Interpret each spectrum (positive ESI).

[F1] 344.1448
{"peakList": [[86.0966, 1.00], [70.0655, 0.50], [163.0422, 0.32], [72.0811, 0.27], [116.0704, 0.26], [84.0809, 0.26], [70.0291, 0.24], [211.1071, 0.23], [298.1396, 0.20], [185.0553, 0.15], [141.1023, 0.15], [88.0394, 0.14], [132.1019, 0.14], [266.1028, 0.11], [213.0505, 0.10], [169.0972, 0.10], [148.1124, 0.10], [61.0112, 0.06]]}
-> The ion is C14H22N3O7+. Another ion of the same compound would help confirm this. Retention 1.3 min.
Peak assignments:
70.0291 C3H4NO+
70.0655 C4H8N+
72.0811 C4H10N+
84.0809 C5H10N+
86.0966 C5H12N+
88.0394 C3H6NO2+
116.0704 C5H10NO2+
132.1019 C6H14NO2+
141.1023 C7H13N2O+
148.1124 C10H14N+
169.0972 C8H13N2O2+
185.0553 C7H9N2O4+
211.1071 C10H15N2O3+
213.0505 C8H9N2O5+
266.1028 C13H16NO5+ (loss of CH6N2O2)
298.1396 C13H20N3O5+ (loss of CH2O2)

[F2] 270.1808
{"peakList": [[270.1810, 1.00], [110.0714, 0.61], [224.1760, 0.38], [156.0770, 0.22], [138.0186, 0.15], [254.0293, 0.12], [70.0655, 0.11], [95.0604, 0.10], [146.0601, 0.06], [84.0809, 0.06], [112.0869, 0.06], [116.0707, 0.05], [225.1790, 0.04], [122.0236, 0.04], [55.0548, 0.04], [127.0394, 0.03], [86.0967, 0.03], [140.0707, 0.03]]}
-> Tentative composition C13H24N3O3+. Retention 0.6 min.
Peak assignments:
55.0548 C4H7+
70.0655 C4H8N+
84.0809 C5H10N+
86.0967 C5H12N+
95.0604 C5H7N2+
110.0714 C5H8N3+
112.0869 C5H10N3+
116.0707 C5H10NO2+
122.0236 C6H4NO2+
127.0394 C6H7O3+
138.0186 C6H4NO3+
140.0707 C7H10NO2+
146.0601 C9H8NO+
156.0770 C6H10N3O2+
224.1760 C12H22N3O+ (loss of CH2O2)
270.1810 C13H24N3O3+ precursor

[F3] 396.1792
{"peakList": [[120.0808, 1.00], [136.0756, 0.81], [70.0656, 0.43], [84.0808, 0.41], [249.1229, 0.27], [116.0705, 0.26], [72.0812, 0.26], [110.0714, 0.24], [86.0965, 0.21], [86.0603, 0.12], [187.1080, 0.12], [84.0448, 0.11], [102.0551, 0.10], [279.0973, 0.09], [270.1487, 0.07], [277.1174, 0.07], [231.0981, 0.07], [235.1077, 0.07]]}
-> C18H26N3O7+; most likely C18H25N3O7 as [M+H]+. No structure assigned. Retention 1.3 min.
Peak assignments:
70.0656 C4H8N+
72.0812 C4H10N+
84.0448 C4H6NO+
84.0808 C5H10N+
86.0603 C4H8NO+
86.0965 C5H12N+
102.0551 C4H8NO2+
110.0714 C5H8N3+
116.0705 C5H10NO2+
120.0808 C8H10N+
136.0756 C8H10NO+
187.1080 C8H15N2O3+
231.0981 C9H15N2O5+
235.1077 C12H15N2O3+
249.1229 C13H17N2O3+
270.1487 C17H20NO2+
277.1174 C14H17N2O4+
279.0973 C13H15N2O5+

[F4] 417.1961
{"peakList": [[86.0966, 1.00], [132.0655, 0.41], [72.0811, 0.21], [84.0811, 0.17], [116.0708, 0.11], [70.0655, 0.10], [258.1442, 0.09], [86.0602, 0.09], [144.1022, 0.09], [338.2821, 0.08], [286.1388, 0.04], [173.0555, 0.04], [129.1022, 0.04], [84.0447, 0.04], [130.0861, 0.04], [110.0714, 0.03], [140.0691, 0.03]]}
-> C17H29N4O8+; most likely C17H28N4O8 as [M+H]+. No structure assigned. Retention 1.1 min.
Candidates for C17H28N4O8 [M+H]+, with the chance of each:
CCC(C)C(NC(=O)C(CC(=O)O)NC(=O)CN)C(=O)N1CC(O)CC1C(=O)O (in silico) 0.15
CC(C)CC(NC(=O)C(CC(=O)O)NC(=O)CN)C(=O)N1CC(O)CC1C(=O)O (in silico) 0.04
none of these 0.81
Peak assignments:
70.0655 C4H8N+
72.0811 C4H10N+
84.0811 C5H10N+
86.0602 C4H8NO+
86.0966 C5H12N+
116.0708 C5H10NO2+
132.0655 C5H10NO3+
144.1022 C7H14NO2+
258.1442 C11H20N3O4+
286.1388 C12H20N3O5+

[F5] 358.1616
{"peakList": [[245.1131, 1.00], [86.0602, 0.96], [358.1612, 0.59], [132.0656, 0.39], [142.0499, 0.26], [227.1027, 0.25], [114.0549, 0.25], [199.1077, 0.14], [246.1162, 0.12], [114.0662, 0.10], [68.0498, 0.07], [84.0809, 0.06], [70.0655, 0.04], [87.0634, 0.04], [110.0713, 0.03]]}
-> C15H24N3O7+; most likely C15H23N3O7 as [M+H]+. No structure assigned. Class: Carboxylic acids and derivatives. Retention 0.3 min.
Candidates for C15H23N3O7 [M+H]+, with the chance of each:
O=C(O)C1CC(O)CN1C(=O)C1CC(O)CN1C(=O)C1CC(O)CN1 0.23
CCC(=O)NCC(=O)N1CC(O)CC1C(=O)N1CC(O)CC1C(=O)O (in silico) 0.04
none of these 0.73
Peak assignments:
68.0498 C4H6N+
70.0655 C4H8N+
84.0809 C5H10N+
86.0602 C4H8NO+
114.0549 C5H8NO2+
114.0662 C4H8N3O+
132.0656 C5H10NO3+
142.0499 C6H8NO3+
199.1077 C9H15N2O3+
227.1027 C10H15N2O4+
245.1131 C10H17N2O5+
358.1612 C15H24N3O7+ precursor

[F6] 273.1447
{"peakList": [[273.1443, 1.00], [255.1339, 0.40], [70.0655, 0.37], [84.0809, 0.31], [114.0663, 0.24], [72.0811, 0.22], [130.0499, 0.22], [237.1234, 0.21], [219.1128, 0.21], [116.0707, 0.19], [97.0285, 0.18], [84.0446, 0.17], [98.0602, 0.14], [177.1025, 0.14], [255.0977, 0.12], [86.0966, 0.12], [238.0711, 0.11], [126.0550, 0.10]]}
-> C12H21N2O5+; most likely C12H20N2O5 as [M+H]+. No structure assigned. Retention 0.4 min.
Candidates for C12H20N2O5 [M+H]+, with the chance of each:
NC(CCCCC(=O)O)C(=O)N1CCCC1C(=O)O 0.11
none of these 0.89
Peak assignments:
70.0655 C4H8N+
72.0811 C4H10N+
84.0446 C4H6NO+
84.0809 C5H10N+
86.0966 C5H12N+
97.0285 C5H5O2+
98.0602 C5H8NO+
116.0707 C5H10NO2+
126.0550 C6H8NO2+
130.0499 C5H8NO3+
177.1025 C10H13N2O+ (loss of C2H8O4)
219.1128 C12H15N2O2+ (loss of 3 H2O)
237.1234 C12H17N2O3+ (loss of 2 H2O)
255.1339 C12H19N2O4+ (loss of H2O)
273.1443 C12H21N2O5+ precursor

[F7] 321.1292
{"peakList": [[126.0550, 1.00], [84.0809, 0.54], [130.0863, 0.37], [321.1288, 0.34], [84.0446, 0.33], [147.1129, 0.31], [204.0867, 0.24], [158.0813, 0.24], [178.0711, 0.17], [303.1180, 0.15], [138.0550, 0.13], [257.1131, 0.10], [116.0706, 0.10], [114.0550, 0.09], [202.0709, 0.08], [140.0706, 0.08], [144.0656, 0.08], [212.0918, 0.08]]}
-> C12H21N2O8+; most likely C12H20N2O8 as [M+H]+. No structure assigned. Retention 0.3 min.
Peak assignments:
84.0446 C4H6NO+
84.0809 C5H10N+
114.0550 C5H8NO2+
116.0706 C5H10NO2+
126.0550 C6H8NO2+
130.0863 C6H12NO2+
138.0550 C7H8NO2+
140.0706 C7H10NO2+
144.0656 C6H10NO3+
147.1129 C6H15N2O2+
158.0813 C7H12NO3+
178.0711 C6H12NO5+
202.0709 C8H12NO5+
204.0867 C8H14NO5+
212.0918 C10H14NO4+
257.1131 C11H17N2O5+ (loss of CH2O2 + H2O)
303.1180 C12H19N2O7+ (loss of H2O)
321.1288 C12H21N2O8+ precursor

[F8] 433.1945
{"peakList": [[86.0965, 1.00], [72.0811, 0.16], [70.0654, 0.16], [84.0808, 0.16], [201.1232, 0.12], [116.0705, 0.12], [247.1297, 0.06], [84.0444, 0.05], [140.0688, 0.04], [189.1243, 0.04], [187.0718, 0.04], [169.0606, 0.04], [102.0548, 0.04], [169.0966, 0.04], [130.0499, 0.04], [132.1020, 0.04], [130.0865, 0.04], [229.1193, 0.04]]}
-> C17H29N4O9+; most likely C17H28N4O9 as [M+H]+. No structure assigned. Retention 0.9 min.
Peak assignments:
70.0654 C4H8N+
72.0811 C4H10N+
84.0444 C4H6NO+
84.0808 C5H10N+
86.0965 C5H12N+
102.0548 C4H8NO2+
116.0705 C5H10NO2+
169.0606 C7H9N2O3+
169.0966 C8H13N2O2+
187.0718 C7H11N2O4+
189.1243 C8H17N2O3+
201.1232 C9H17N2O3+
247.1297 C10H19N2O5+

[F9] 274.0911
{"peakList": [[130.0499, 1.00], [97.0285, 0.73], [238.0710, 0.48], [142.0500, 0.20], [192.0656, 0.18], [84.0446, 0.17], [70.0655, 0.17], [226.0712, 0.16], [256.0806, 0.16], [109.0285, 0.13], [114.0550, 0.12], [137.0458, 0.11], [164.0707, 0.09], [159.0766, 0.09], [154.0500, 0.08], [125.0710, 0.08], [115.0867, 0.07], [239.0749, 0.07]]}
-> The ion is C11H16NO7+. Class: Carboxylic acids and derivatives. Retention 0.4 min.
Peak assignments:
70.0655 C4H8N+
84.0446 C4H6NO+
97.0285 C5H5O2+
109.0285 C6H5O2+
114.0550 C5H8NO2+
130.0499 C5H8NO3+
142.0500 C6H8NO3+
154.0500 C7H8NO3+
164.0707 C9H10NO2+
192.0656 C10H10NO3+ (loss of CH6O4)
226.0712 C10H12NO5+ (loss of CH4O2)
238.0710 C11H12NO5+ (loss of 2 H2O)
256.0806 C11H14NO6+ (loss of H2O)

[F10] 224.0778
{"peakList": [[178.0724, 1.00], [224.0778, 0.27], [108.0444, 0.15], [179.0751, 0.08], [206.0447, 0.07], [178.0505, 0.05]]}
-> C8H10N5O3+; most likely C8H9N5O3 as [M+H]+. No structure assigned. Retention 0.5 min.
Candidates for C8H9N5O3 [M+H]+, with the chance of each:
2-[(6-oxo-1,7-dihydropurin-2-yl)amino]propanoic acid, CC(Nc1nc2nc[nH]c2c(=O)[nH]1)C(=O)O 0.43
N2-Carboxyethyl-guanine, O=C(O)CCNc1nc2nc[nH]c2c(=O)[nH]1 0.24
none of these 0.33
Peak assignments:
108.0444 C6H6NO+
178.0724 C7H8N5O+ (loss of CH2O2)
224.0778 C8H10N5O3+ precursor

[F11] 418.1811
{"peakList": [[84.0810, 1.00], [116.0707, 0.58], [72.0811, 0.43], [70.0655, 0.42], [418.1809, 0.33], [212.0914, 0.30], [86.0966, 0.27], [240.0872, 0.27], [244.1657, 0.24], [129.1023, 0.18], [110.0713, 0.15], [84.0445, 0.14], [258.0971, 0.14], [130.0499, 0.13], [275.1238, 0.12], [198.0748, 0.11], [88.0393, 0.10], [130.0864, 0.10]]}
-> C17H28N3O9+; most likely C17H27N3O9 as [M+H]+. No structure assigned. Retention 0.5 min.
Peak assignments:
70.0655 C4H8N+
72.0811 C4H10N+
84.0445 C4H6NO+
84.0810 C5H10N+
86.0966 C5H12N+
88.0393 C3H6NO2+
110.0713 C5H8N3+
116.0707 C5H10NO2+
129.1023 C6H13N2O+
130.0499 C5H8NO3+
130.0864 C6H12NO2+
212.0914 C10H14NO4+
240.0872 C11H14NO5+
244.1657 C11H22N3O3+
258.0971 C11H16NO6+
275.1238 C11H19N2O6+
418.1809 C17H28N3O9+ precursor

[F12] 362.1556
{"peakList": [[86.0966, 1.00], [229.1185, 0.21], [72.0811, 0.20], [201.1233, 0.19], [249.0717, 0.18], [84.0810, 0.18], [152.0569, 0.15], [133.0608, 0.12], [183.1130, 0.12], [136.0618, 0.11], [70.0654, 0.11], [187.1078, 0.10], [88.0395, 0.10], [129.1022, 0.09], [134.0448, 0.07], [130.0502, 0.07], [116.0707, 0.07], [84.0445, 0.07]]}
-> C14H24N3O8+; most likely C14H23N3O8 as [M+H]+. No structure assigned. Retention 0.4 min.
Candidates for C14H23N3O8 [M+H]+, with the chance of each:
Leu-Asp-Asp, CC(C)CC(N)C(=O)NC(CC(=O)O)C(=O)NC(CC(=O)O)C(=O)O 0.06
Ile-Asp-Asp, CCC(C)C(N)C(=O)NC(CC(=O)O)C(=O)NC(CC(=O)O)C(=O)O 0.05
none of these 0.89
Peak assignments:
70.0654 C4H8N+
72.0811 C4H10N+
84.0445 C4H6NO+
84.0810 C5H10N+
86.0966 C5H12N+
88.0395 C3H6NO2+
116.0707 C5H10NO2+
129.1022 C6H13N2O+
130.0502 C5H8NO3+
133.0608 C4H9N2O3+
134.0448 C4H8NO4+
183.1130 C9H15N2O2+
187.1078 C8H15N2O3+
201.1233 C9H17N2O3+
229.1185 C10H17N2O4+
249.0717 C8H13N2O7+

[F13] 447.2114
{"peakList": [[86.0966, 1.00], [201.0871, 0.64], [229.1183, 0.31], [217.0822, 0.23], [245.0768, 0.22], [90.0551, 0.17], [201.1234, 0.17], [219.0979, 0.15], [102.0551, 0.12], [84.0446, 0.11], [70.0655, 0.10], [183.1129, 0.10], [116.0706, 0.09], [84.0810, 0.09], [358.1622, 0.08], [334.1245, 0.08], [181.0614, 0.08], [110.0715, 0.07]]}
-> C18H31N4O9+; most likely C18H30N4O9 as [M+H]+. No structure assigned. Retention 0.6 min.
Candidates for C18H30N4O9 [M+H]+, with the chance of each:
CCC(C)C(N)C(=O)NC(CC(=O)O)C(=O)NC(CCC(=O)O)C(=O)NC(C)C(=O)O (in silico) 0.15
none of these 0.85
Peak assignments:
70.0655 C4H8N+
84.0446 C4H6NO+
84.0810 C5H10N+
86.0966 C5H12N+
90.0551 C3H8NO2+
102.0551 C4H8NO2+
110.0715 C5H8N3+
116.0706 C5H10NO2+
181.0614 C8H9N2O3+
183.1129 C9H15N2O2+
201.0871 C8H13N2O4+
201.1234 C9H17N2O3+
217.0822 C8H13N2O5+
219.0979 C8H15N2O5+
229.1183 C10H17N2O4+
245.0768 C9H13N2O6+
334.1245 C12H20N3O8+
358.1622 C15H24N3O7+ (loss of C3H7NO2)

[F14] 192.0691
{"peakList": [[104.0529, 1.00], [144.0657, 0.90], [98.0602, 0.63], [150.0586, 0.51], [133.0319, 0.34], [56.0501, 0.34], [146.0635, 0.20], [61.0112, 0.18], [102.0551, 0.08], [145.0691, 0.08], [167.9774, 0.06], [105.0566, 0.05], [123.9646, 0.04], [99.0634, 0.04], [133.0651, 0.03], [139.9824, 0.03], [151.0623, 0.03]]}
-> C7H13NO3S, seen as [M+H]+. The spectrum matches N-acetyl-dl-methionine, C(=O)(O)C(CCSC)NC(C)=O (MSI level 2). The isomer CCCC(=O)NC(CS)C(=O)O fits about as well. Compound class: Organic acids and derivatives / Carboxylic acids and derivatives. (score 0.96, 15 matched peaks). Retention 1.1 min.
Peak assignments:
56.0501 C3H6N+
61.0112 C2H5S+
98.0602 C5H8NO+ (loss of C2H6O2S)
102.0551 C4H8NO2+ (loss of C3H6OS)
104.0529 C4H10NS+ (loss of C3H4O3)
133.0319 C5H9O2S+ (loss of C2H5NO)
144.0657 C6H10NO3+ (loss of CH4S)
146.0635 C6H12NOS+ (loss of CH2O2)
150.0586 C5H12NO2S+ (loss of C2H2O)

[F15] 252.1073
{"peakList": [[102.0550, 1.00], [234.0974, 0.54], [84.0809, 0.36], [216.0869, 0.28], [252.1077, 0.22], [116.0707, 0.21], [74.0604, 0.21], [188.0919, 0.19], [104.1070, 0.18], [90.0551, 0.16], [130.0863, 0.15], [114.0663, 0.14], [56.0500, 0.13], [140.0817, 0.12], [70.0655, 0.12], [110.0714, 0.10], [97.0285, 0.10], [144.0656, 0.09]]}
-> The ion is C9H18NO7+. Another ion of the same compound would help confirm this. Retention 0.3 min.
Peak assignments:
56.0500 C3H6N+
70.0655 C4H8N+
74.0604 C3H8NO+
84.0809 C5H10N+
90.0551 C3H8NO2+
97.0285 C5H5O2+
102.0550 C4H8NO2+
104.1070 C5H14NO+
116.0707 C5H10NO2+
130.0863 C6H12NO2+
144.0656 C6H10NO3+
188.0919 C8H14NO4+ (loss of CH2O2 + H2O)
216.0869 C9H14NO5+ (loss of 2 H2O)
234.0974 C9H16NO6+ (loss of H2O)
252.1077 C9H18NO7+ precursor

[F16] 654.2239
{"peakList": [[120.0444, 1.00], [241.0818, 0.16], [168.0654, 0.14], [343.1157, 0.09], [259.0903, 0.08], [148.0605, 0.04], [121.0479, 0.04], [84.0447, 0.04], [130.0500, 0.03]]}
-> The ion is C27H36N5O14+. Class: Carboxylic acids and derivatives. Retention 0.7 min.
Peak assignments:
120.0444 C7H6NO+
148.0605 C5H10NO4+
168.0654 C8H10NO3+
241.0818 C10H13N2O5+

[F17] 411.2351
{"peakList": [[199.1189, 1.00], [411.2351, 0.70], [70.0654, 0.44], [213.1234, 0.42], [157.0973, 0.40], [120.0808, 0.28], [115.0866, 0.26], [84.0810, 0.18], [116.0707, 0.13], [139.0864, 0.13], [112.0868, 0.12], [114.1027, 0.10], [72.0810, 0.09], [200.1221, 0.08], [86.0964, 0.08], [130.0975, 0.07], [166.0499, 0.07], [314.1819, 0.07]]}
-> C18H31N6O5+; most likely C18H30N6O5 as [M+H]+. No structure assigned. Class: Polypeptides. Retention 0.9 min.
Candidates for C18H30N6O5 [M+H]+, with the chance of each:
CC(=O)NC(CCCNC(=N)N)C(=O)N1CCCC1C(=O)N1CCCC1C(=O)O (in silico) 0.16
none of these 0.84
Peak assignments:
70.0654 C4H8N+
72.0810 C4H10N+
84.0810 C5H10N+
86.0964 C5H12N+
112.0868 C5H10N3+
114.1027 C5H12N3+
115.0866 C5H11N2O+
116.0707 C5H10NO2+
120.0808 C8H10N+
130.0975 C5H12N3O+
139.0864 C7H11N2O+
157.0973 C7H13N2O2+
166.0499 C8H8NO3+
199.1189 C8H15N4O2+
213.1234 C10H17N2O3+
314.1819 C13H24N5O4+ (loss of C5H7NO)
411.2351 C18H31N6O5+ precursor

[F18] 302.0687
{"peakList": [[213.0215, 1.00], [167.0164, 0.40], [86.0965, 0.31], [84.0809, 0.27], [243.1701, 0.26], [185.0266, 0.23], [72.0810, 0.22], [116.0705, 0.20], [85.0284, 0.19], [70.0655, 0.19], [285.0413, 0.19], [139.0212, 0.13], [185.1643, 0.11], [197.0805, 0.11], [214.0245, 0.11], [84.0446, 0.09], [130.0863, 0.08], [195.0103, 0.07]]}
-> Level 4: C12H16NO6S+. Retention 1.0 min.
Peak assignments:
85.0284 C4H5O2+
139.0212 C7H7OS+
167.0164 C8H7O2S+
185.0266 C8H9O3S+
195.0103 C9H7O3S+
197.0805 C10H13O4+
213.0215 C9H9O4S+ (loss of C3H7NO2)
285.0413 C12H13O6S+ (loss of NH3)

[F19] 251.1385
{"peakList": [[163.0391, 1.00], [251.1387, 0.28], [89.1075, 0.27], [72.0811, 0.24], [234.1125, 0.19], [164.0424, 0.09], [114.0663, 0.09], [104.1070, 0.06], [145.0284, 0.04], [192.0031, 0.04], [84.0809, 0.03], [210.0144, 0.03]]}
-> Formula C13H18N2O3, ion [M+H]+. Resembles Caffeoyl putrescin (NCCCCNC(=O)C=Cc1ccc(O)c(O)c1) but not peak for peak; possibly an isomer. (Phenylpropanoids and polyketides / Cinnamic acids and derivatives). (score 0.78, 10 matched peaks). Retention 0.8 min.
Peak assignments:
72.0811 C4H10N+
89.1075 C4H13N2+
163.0391 C9H7O3+ (loss of C4H12N2)
234.1125 C13H16NO3+ (loss of NH3)
251.1387 C13H19N2O3+ precursor

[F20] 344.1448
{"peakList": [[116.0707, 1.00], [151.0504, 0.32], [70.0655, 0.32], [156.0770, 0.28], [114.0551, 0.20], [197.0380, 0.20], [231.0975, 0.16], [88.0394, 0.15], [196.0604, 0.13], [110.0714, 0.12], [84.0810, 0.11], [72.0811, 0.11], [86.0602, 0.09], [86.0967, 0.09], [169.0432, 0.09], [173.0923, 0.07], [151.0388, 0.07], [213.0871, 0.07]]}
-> C14H22N3O7+; most likely C14H21N3O7 as [M+H]+. No structure assigned. Retention 0.6 min.
Candidates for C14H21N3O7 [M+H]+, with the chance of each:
CC(=O)NC(C)C(=O)NC(CC(=O)O)C(=O)N1CCCC1C(=O)O (in silico) 0.19
none of these 0.81
Peak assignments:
70.0655 C4H8N+
72.0811 C4H10N+
84.0810 C5H10N+
86.0602 C4H8NO+
86.0967 C5H12N+
88.0394 C3H6NO2+
110.0714 C5H8N3+
114.0551 C5H8NO2+
116.0707 C5H10NO2+
151.0388 C8H7O3+
151.0504 C7H7N2O2+
156.0770 C6H10N3O2+
173.0923 C7H13N2O3+
196.0604 C9H10NO4+
213.0871 C9H13N2O4+
231.0975 C9H15N2O5+

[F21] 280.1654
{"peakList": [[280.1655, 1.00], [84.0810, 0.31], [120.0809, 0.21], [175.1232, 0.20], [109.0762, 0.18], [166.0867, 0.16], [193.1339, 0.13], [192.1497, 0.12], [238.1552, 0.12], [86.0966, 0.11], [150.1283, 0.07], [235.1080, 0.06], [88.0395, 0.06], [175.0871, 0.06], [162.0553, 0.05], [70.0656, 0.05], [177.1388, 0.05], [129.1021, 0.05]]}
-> The ion is C14H22N3O3+. Retention 1.1 min.
Peak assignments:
70.0656 C4H8N+
84.0810 C5H10N+
86.0966 C5H12N+
88.0395 C3H6NO2+
109.0762 C6H9N2+
120.0809 C8H10N+
129.1021 C6H13N2O+
150.1283 C10H16N+
162.0553 C9H8NO2+
166.0867 C9H12NO2+
175.0871 C10H11N2O+
175.1232 C11H15N2+
177.1388 C11H17N2+
192.1497 C11H18N3+ (loss of C3H4O3)
193.1339 C11H17N2O+ (loss of C3H5NO2)
235.1080 C12H15N2O3+ (loss of C2H7N)
238.1552 C12H20N3O2+ (loss of C2H2O)
280.1655 C14H22N3O3+ precursor

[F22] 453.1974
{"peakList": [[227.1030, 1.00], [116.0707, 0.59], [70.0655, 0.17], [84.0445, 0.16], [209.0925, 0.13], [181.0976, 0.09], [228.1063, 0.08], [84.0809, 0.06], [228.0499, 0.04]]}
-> The ion is C20H29N4O8+. Retention 0.6 min.
Peak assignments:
70.0655 C4H8N+
84.0445 C4H6NO+
84.0809 C5H10N+
116.0707 C5H10NO2+
181.0976 C9H13N2O2+
209.0925 C10H13N2O3+
227.1030 C10H15N2O4+

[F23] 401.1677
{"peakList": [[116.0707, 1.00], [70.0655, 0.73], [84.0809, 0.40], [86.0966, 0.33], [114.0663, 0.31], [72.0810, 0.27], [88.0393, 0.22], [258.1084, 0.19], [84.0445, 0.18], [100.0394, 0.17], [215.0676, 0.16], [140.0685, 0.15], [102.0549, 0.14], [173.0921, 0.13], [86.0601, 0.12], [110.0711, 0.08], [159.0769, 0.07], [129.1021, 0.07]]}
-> C16H25N4O8+; most likely C16H24N4O8 as [M+H]+. No structure assigned. Class: Polypeptides. Retention 0.7 min.
Candidates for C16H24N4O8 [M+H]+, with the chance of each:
CC(=O)NCC(=O)NC(CC(=O)O)C(=O)NC(C)C(=O)N1CCCC1C(=O)O (in silico) 0.17
none of these 0.83
Peak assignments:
70.0655 C4H8N+
72.0810 C4H10N+
84.0445 C4H6NO+
84.0809 C5H10N+
86.0601 C4H8NO+
86.0966 C5H12N+
88.0393 C3H6NO2+
100.0394 C4H6NO2+
102.0549 C4H8NO2+
110.0711 C5H8N3+
114.0663 C4H8N3O+
116.0707 C5H10NO2+
129.1021 C6H13N2O+
140.0685 C5H8N4O+•
159.0769 C6H11N2O3+
173.0921 C7H13N2O3+
215.0676 C8H11N2O5+
258.1084 C10H16N3O5+

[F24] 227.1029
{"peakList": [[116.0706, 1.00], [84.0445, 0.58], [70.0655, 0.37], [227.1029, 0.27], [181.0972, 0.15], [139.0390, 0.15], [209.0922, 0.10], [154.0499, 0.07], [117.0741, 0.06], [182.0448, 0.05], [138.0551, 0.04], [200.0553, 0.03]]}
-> Neutral formula C10H14N2O4 ([M+H]+); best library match PyroGlu-Pro, SMILES O=C1CCC(C(=O)N2CCCC2C(=O)O)N1. Compound class: Organic acids and derivatives / Carboxylic acids and derivatives. Retention 0.6 min.
Peak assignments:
70.0655 C4H8N+ pyrrolinium (proline/pyrrolidine immonium)
84.0445 C4H6NO+ (piece *C1CCC(=O)N1)
116.0706 C5H10NO2+
138.0551 C7H8NO2+ (loss of C3H7NO2)
139.0390 C7H7O3+ (loss of C3H8N2O)
154.0499 C7H8NO3+ (loss of C3H7NO)
181.0972 C9H13N2O2+ (loss of CH2O2)
182.0448 C8H8NO4+ (loss of C2H7N)
209.0922 C10H13N2O3+ (loss of H2O)
227.1029 C10H15N2O4+ precursor

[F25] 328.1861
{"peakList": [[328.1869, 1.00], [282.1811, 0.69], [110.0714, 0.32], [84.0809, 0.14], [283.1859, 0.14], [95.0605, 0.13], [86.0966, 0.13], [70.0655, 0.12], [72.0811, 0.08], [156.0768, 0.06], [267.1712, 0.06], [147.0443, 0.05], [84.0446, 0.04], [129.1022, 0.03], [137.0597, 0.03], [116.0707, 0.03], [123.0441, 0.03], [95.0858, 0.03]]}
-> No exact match. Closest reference: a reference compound, CCCCCCCCC(=O)NC(Cc1c[nH]cn1)C(=O)O ([M+H]+ 296.1969), shifted by +31.9898 (+O2). Formula C15H25N3O5, [M+H]+. The formula is firmer than the structure. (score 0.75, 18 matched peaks). Retention 1.3 min.
Peak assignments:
70.0655 C4H8N+
72.0811 C4H10N+
84.0446 C4H6NO+
84.0809 C5H10N+
86.0966 C5H12N+
95.0605 C5H7N2+
110.0714 C5H8N3+
116.0707 C5H10NO2+
129.1022 C6H13N2O+
156.0768 C6H10N3O2+
267.1712 C14H23N2O3+ (loss of CH3NO2)
282.1811 C14H24N3O3+ (loss of CH2O2)
328.1869 C15H26N3O5+ precursor

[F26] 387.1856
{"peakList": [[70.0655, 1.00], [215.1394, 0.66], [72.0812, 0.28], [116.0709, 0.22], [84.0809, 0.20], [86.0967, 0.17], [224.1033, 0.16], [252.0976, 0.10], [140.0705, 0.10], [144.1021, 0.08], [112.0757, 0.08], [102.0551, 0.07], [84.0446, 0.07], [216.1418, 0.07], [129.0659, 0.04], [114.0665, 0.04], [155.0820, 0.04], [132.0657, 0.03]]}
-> C16H27N4O7+; most likely C16H26N4O7 as [M+H]+. No structure assigned. Class: Polypeptides. Retention 0.8 min.
Candidates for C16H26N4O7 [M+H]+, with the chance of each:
CC(C)C(NC(=O)C1CCCN1C(=O)CNC(=O)C(N)CC(=O)O)C(=O)O (in silico) 0.19
none of these 0.81
Peak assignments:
70.0655 C4H8N+
72.0812 C4H10N+
84.0446 C4H6NO+
84.0809 C5H10N+
86.0967 C5H12N+
102.0551 C4H8NO2+
112.0757 C6H10NO+
116.0709 C5H10NO2+
129.0659 C5H9N2O2+
140.0705 C7H10NO2+
144.1021 C7H14NO2+
215.1394 C10H19N2O3+
224.1033 C10H14N3O3+
252.0976 C11H14N3O4+

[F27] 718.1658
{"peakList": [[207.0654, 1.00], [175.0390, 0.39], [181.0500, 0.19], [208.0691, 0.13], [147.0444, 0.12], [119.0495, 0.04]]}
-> Unknown. Retention 1.2 min.

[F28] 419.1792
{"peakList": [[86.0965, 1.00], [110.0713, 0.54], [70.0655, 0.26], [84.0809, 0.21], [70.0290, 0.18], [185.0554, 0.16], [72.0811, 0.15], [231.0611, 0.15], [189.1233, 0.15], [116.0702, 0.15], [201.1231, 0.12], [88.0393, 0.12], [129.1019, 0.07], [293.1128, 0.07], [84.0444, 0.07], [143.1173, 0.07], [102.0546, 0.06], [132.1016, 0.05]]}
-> C16H27N4O9+; most likely C16H26N4O9 as [M+H]+. No structure assigned. Retention 0.9 min.
Peak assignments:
70.0290 C3H4NO+
70.0655 C4H8N+
72.0811 C4H10N+
84.0444 C4H6NO+
84.0809 C5H10N+
86.0965 C5H12N+
88.0393 C3H6NO2+
102.0546 C4H8NO2+
110.0713 C5H8N3+
116.0702 C5H10NO2+
129.1019 C6H13N2O+
132.1016 C6H14NO2+
143.1173 C7H15N2O+
185.0554 C7H9N2O4+
189.1233 C8H17N2O3+
201.1231 C9H17N2O3+
231.0611 C8H11N2O6+
293.1128 C14H17N2O5+

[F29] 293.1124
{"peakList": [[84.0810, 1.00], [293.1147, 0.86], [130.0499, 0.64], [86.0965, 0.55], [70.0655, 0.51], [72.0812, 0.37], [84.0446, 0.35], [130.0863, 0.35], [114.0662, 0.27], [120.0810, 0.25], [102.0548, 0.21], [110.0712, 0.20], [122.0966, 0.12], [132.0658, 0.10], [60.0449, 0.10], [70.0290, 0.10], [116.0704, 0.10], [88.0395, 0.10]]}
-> Tentative composition C14H17N2O5+. Retention 1.0 min.
Peak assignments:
60.0449 C2H6NO+
70.0290 C3H4NO+
70.0655 C4H8N+
72.0812 C4H10N+
84.0446 C4H6NO+
84.0810 C5H10N+
86.0965 C5H12N+
88.0395 C3H6NO2+
102.0548 C4H8NO2+
116.0704 C5H10NO2+
120.0810 C8H10N+
122.0966 C8H12N+
130.0499 C5H8NO3+
130.0863 C6H12NO2+
132.0658 C5H10NO3+
293.1147 C14H17N2O5+ precursor

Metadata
Organism: Mus musculus
Acquired on: Q Exactive
Preparation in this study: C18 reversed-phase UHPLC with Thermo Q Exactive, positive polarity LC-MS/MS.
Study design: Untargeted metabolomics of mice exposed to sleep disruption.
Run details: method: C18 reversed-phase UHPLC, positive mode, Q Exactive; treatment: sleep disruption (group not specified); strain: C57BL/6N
Project: ONR MouseStudy
MassIVE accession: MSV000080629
